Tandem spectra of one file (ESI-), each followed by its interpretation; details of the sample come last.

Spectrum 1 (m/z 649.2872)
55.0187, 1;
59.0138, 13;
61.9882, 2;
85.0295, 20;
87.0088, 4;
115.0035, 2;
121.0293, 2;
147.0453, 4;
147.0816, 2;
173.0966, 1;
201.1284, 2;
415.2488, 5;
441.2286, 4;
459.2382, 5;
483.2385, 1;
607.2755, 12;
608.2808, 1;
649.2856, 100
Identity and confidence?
The ion is C33H45O13-. Collision energy 27.5.
Annotated peaks: 649.2856 precursor; 441.2286 C26H33O6-; 415.2488 C25H35O5-; 201.1284 C14H17O-; 147.0816 C10H11O-; 147.0453 C9H7O2-; 121.0293 C7H5O2-; 115.0035 C4H3O4-; 87.0088 C3H3O3-; 85.0295 C4H5O2-; 59.0138 C2H3O2-; 55.0187 C3H3O-

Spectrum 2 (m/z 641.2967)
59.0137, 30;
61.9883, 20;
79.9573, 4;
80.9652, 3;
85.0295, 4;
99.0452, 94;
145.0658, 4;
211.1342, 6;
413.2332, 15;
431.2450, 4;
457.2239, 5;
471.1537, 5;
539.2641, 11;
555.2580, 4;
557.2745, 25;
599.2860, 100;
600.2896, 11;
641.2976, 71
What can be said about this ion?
The ion is C35H45O11-. Collision energy 27.5.
Annotated peaks: 641.2976 precursor; 599.2860 C33H43O10- (C2H2O lost); 457.2239 C26H33O7-; 431.2450 C25H35O6-; 413.2332 C25H33O5-; 211.1342 C12H19O3-; 99.0452 C5H7O2-; 85.0295 C4H5O2-; 59.0137 C2H3O2-

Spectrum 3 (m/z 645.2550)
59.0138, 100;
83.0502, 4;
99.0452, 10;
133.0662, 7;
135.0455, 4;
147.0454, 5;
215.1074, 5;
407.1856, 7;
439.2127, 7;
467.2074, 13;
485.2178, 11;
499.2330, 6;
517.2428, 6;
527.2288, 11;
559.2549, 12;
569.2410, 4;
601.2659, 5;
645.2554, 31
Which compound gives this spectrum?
Likely formula C33H42O13 ([M-H]-, ion C33H41O13-). Collision energy 27.5.
Annotated peaks: 645.2554 precursor; 601.2659 C32H41O11- (CO2 lost); 569.2410 C31H37O10- (C2H4O3 lost); 559.2549 C30H39O10- (C3H2O3 lost); 527.2288 C29H35O9-; 485.2178 C27H33O8-; 467.2074 C27H31O7-; 439.2127 C26H31O6-; 215.1074 C14H15O2-; 147.0454 C9H7O2-; 135.0455 C8H7O2-; 133.0662 C9H9O-; 99.0452 C5H7O2-; 83.0502 C5H7O-; 59.0138 C2H3O2-

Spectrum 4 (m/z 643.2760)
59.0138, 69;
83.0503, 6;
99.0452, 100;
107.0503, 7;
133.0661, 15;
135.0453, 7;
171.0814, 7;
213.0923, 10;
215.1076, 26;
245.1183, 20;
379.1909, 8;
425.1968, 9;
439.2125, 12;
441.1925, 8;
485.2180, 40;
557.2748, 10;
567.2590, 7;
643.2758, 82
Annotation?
Likely formula C34H44O12 ([M-H]-, ion C34H43O12-). Collision energy 27.5.
Annotated peaks: 643.2758 precursor; 485.2180 C27H33O8-; 441.1925 C25H29O7-; 439.2125 C26H31O6-; 425.1968 C25H29O6-; 245.1183 C15H17O3-; 215.1076 C14H15O2-; 213.0923 C14H13O2-; 171.0814 C12H11O-; 135.0453 C8H7O2-; 133.0661 C9H9O-; 107.0503 C7H7O-; 99.0452 C5H7O2-; 83.0503 C5H7O-; 59.0138 C2H3O2-

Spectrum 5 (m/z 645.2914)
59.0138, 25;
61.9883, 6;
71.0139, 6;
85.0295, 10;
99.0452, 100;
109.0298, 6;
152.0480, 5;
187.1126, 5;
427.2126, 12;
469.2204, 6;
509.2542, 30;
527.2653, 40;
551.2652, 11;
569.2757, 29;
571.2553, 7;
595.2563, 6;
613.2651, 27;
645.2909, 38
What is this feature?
Likely formula C34H46O12 ([M-H]-, ion C34H45O12-). Collision energy 27.5.
Annotated peaks: 645.2909 precursor; 613.2651 C33H41O11- (CH4O lost); 595.2563 C33H39O10- (CH6O2 lost); 571.2553 C31H39O10- (C3H6O2 lost); 569.2757 C32H41O9- (C2H4O3 lost); 551.2652 C32H39O8- (C2H6O4 lost); 527.2653 C30H39O8-; 509.2542 C30H37O7-; 427.2126 C25H31O6-; 187.1126 C13H15O-; 109.0298 C6H5O2-; 99.0452 C5H7O2-; 85.0295 C4H5O2-; 71.0139 C3H3O2-; 59.0138 C2H3O2-

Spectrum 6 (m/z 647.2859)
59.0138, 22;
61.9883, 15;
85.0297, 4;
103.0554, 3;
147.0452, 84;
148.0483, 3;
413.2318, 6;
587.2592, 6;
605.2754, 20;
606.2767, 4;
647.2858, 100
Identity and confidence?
The ion is C37H43O10-. Collision energy 27.5.
Annotated peaks: 647.2858 precursor; 605.2754 C35H41O9- (C2H2O lost); 147.0452 C9H7O2-; 85.0297 C4H5O2-; 59.0138 C2H3O2-

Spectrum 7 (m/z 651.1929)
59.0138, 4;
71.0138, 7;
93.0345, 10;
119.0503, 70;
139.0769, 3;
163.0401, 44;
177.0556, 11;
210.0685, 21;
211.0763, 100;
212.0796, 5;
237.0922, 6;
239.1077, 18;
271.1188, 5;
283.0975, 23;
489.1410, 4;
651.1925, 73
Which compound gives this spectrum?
Likely formula C30H36O16 ([M-H]-, ion C30H35O16-). Collision energy 27.5.
Annotated peaks: 651.1925 precursor; 489.1410 C24H25O11-; 283.0975 C17H15O4-; 271.1188 C13H19O6-; 239.1077 C16H15O2-; 237.0922 C16H13O2-; 211.0763 C14H11O2-; 210.0685 C14H10O2-•; 177.0556 C10H9O3-; 163.0401 C9H7O3-; 119.0503 C8H7O-; 93.0345 C6H5O-; 71.0138 C3H3O2-

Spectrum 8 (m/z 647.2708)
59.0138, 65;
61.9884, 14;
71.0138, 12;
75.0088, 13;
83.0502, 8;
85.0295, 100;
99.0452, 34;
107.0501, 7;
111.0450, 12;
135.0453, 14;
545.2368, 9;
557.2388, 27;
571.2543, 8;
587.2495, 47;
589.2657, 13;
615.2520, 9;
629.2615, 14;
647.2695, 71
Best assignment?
The ion is C33H43O13-. Collision energy 27.5.
Annotated peaks: 647.2695 precursor; 629.2615 C33H41O12- (H2O lost); 589.2657 C31H41O11- (C2H2O2 lost); 587.2495 C31H39O11- (C2H4O2 lost); 135.0453 C8H7O2-; 111.0450 C6H7O2-; 107.0501 C7H7O-; 99.0452 C5H7O2-; 85.0295 C4H5O2-; 83.0502 C5H7O-; 75.0088 C2H3O3-; 71.0138 C3H3O2-; 59.0138 C2H3O2-

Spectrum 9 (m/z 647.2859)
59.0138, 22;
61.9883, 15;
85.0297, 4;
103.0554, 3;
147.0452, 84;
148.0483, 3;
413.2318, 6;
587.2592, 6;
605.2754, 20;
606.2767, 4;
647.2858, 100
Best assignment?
The ion is C37H43O10-. Collision energy 27.5.
Annotated peaks: 647.2858 precursor; 605.2754 C35H41O9- (C2H2O lost); 147.0452 C9H7O2-; 85.0297 C4H5O2-; 59.0138 C2H3O2-

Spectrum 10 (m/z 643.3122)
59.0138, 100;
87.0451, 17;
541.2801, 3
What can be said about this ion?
The ion is C35H47O11-. Collision energy 27.5.
Annotated peaks: 87.0451 C4H7O2-; 59.0138 C2H3O2-

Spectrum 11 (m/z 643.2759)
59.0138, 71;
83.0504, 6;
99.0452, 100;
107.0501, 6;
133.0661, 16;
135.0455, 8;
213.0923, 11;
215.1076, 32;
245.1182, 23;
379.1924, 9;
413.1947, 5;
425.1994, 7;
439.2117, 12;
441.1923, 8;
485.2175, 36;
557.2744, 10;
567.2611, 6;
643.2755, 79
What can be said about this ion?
Likely formula C34H44O12 ([M-H]-, ion C34H43O12-). Collision energy 27.5.
Annotated peaks: 643.2755 precursor; 567.2611 C32H39O9- (C2H4O3 lost); 441.1923 C25H29O7-; 425.1994 C25H29O6-; 379.1924 C24H27O4-; 245.1182 C15H17O3-; 215.1076 C14H15O2-; 213.0923 C14H13O2-; 135.0455 C8H7O2-; 133.0661 C9H9O-; 107.0501 C7H7O-; 99.0452 C5H7O2-; 83.0504 C5H7O-; 59.0138 C2H3O2-

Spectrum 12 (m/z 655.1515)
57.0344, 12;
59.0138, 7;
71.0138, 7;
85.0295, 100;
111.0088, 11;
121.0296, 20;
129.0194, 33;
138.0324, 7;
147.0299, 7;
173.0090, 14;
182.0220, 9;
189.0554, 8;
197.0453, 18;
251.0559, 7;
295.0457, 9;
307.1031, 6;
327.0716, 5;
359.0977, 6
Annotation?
Likely formula C28H32O18 ([M-H]-, ion C28H31O18-). Collision energy 27.5.
Annotated peaks: 251.0559 C12H11O6-; 197.0453 C9H9O5-; 189.0554 C11H9O3-; 173.0090 C6H5O6-; 147.0299 C5H7O5-; 129.0194 C5H5O4-; 121.0296 C7H5O2-; 111.0088 C5H3O3-; 85.0295 C4H5O2-; 71.0138 C3H3O2-; 59.0138 C2H3O2-; 57.0344 C3H5O-

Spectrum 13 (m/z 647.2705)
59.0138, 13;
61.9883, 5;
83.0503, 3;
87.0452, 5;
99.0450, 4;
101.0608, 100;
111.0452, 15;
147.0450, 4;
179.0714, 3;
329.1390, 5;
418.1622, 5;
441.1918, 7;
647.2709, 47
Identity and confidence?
Likely formula C33H44O13 ([M-H]-, ion C33H43O13-). Collision energy 27.5.
Annotated peaks: 647.2709 precursor; 441.1918 C25H29O7-; 111.0452 C6H7O2-; 101.0608 C5H9O2-; 87.0452 C4H7O2-; 59.0138 C2H3O2-

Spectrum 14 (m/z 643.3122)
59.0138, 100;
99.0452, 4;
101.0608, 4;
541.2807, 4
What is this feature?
The ion is C35H47O11-. Collision energy 27.5.
Annotated peaks: 101.0608 C5H9O2-; 59.0138 C2H3O2-

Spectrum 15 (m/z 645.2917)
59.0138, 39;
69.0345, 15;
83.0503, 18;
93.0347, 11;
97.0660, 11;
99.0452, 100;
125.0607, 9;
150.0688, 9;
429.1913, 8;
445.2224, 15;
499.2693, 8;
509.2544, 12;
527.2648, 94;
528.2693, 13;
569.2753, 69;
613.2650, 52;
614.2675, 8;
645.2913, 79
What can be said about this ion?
Likely formula C34H46O12 ([M-H]-, ion C34H45O12-). Collision energy 27.5.
Annotated peaks: 645.2913 precursor; 569.2753 C32H41O9- (C2H4O3 lost); 527.2648 C30H39O8-; 509.2544 C30H37O7-; 125.0607 C7H9O2-; 99.0452 C5H7O2-; 97.0660 C6H9O-; 93.0347 C6H5O-; 83.0503 C5H7O-; 69.0345 C4H5O-; 59.0138 C2H3O2-

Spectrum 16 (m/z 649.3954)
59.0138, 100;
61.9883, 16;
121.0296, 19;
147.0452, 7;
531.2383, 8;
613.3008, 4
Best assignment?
The ion is C36H57O10-. Collision energy 27.5.
Annotated peaks: 147.0452 C9H7O2-; 121.0296 C7H5O2-; 59.0138 C2H3O2-

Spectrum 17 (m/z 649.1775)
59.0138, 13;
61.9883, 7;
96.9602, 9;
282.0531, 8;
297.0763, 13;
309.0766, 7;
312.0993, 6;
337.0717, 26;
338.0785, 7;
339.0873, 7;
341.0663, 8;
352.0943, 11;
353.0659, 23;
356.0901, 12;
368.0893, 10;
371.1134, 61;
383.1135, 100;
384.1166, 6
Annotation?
Likely formula C30H34O16 ([M-H]-, ion C30H33O16-). Collision energy 27.5.
Annotated peaks: 383.1135 C21H19O7-; 371.1134 C20H19O7-; 356.0901 C19H16O7-•; 339.0873 C19H15O6-; 337.0717 C19H13O6-; 59.0138 C2H3O2-

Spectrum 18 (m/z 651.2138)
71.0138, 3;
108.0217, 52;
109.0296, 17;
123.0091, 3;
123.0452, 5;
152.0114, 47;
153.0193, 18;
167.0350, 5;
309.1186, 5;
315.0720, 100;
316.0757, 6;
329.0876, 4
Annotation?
Ion formula probably C27H39O18-. Collision energy 27.5.
Annotated peaks: 315.0720 C13H15O9-; 167.0350 C8H7O4-; 153.0193 C7H5O4-; 152.0114 C7H4O4-•; 123.0452 C7H7O2-; 109.0296 C6H5O2-; 108.0217 C6H4O2-•

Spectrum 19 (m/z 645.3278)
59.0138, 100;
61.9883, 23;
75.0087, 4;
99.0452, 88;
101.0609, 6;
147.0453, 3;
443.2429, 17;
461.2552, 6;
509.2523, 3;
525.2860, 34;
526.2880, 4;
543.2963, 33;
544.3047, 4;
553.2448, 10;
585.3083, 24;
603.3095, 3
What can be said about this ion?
The ion is C35H49O11-. Collision energy 27.5.
Annotated peaks: 585.3083 C33H45O9- (C2H4O2 lost); 543.2963 C31H43O8-; 525.2860 C31H41O7-; 461.2552 C26H37O7-; 101.0609 C5H9O2-; 99.0452 C5H7O2-; 59.0138 C2H3O2-

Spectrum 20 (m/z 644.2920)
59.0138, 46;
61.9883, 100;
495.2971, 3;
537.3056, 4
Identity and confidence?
Unknown. Collision energy 27.5.

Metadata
Source given for the study: Melia azedarach
Instrument: Q Exactive
Study: Reference metabolome of Melia azedarach, several tissues, redundant spectra removed
